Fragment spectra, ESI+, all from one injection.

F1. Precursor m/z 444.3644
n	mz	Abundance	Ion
1	93.070	9	C7H9+
2	111.119	8
3	125.059	85	C7H9O2+
4	126.060	15
5	135.117	11	C10H15+
6	143.069	100	C7H11O3+
7	144.072	13
8	161.083	17
9	169.103	11
10	267.265	41	C18H35O+
11	268.263	13	C17H34NO+
12	287.191	8
13	409.331	43	C25H45O4+ loss of H2O + NH3
14	427.345	30
15	428.346	16
16	441.362	15
17	442.359	12
18	444.368	18	C25H50NO5+ (precursor)
Assignment: Likely formula C25H46O5 ([M+NH4]+, ion C25H50NO5+). Estimated probability 0.90. RT 8.3 min.

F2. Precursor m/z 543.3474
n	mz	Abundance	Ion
1	157.132	16	C8H17N2O+
2	166.083	13
3	181.046	8
4	185.127	21	C9H17N2O2+
5	212.092	9
6	228.133	25	C10H18N3O3+
7	246.143	58	C10H20N3O4+
8	247.149	11
9	298.211	38	C15H28N3O3+
10	299.168	7
11	299.212	10
12	359.226	71
13	360.227	14
14	412.254	36
15	413.240	28
16	525.340	9	C25H45N6O6+ loss of H2O
17	526.320	26	C25H44N5O7+ loss of NH3
18	543.348	100	C25H47N6O7+ (precursor)
Assignment: Likely formula C25H46N6O7 ([M+H]+, ion C25H47N6O7+). Estimated probability 0.96. RT 3.1 min.

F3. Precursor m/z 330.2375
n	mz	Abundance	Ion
1	105.032	13	C7H5O+
2	106.037	7
3	137.055	7	C3H9N2O4+
4	149.058	95	C9H9O2+
5	171.148	100	C9H19N2O+
6	172.149	10
7	173.125	18
8	185.163	11	C10H21N2O+
9	199.109	8
10	199.143	80	C10H19N2O2+
11	200.150	20
12	213.161	8	C11H21N2O2+
13	214.161	9
14	217.090	7
15	231.107	7
16	231.167	30	C11H23N2O3+ loss of C5H9NO
17	245.117	7
18	307.097	7
Assignment: Likely formula C16H31N3O4 ([M+H]+, ion C16H32N3O4+). Estimated probability 0.94. RT 2.5 min.
Chance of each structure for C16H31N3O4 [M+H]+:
- Val-Val-Ile, CCC(C)C(NC(=O)C(NC(=O)C(N)C(C)C)C(C)C)C(=O)O, p=6%
- Val-Val-Leu, CC(C)CC(NC(=O)C(NC(=O)C(N)C(C)C)C(C)C)C(=O)O, p=5%
- other, p=89%

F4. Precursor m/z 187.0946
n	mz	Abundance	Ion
1	95.048	9	C6H7O+ loss of C3H8O3
2	95.086	20	C7H11+ loss of C2H4O4
3	105.068	13	C8H9+ loss of CH6O4
4	111.079	6	C7H11O+ loss of C2H4O3
5	116.055	5
6	123.079	100	C8H11O+ loss of CH2O2 + H2O
7	124.082	15
8	133.067	5
9	141.091	21	C8H13O2+ loss of CH2O2
10	145.066	6
11	148.994	6
12	151.076	35	C9H11O2+ loss of 2 H2O
13	152.080	8
14	160.018	7
15	169.086	18	C9H13O3+ loss of H2O
16	170.086	8
17	171.093	10
18	185.140	6
Assignment: Likely formula C9H14O4 ([M+H]+, ion C9H15O4+). Estimated probability 0.91. RT 2.4 min.

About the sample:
Organism or sample type: Homo sapiens
Instrument: maXis
Sample metadata: material: skin swab
Project: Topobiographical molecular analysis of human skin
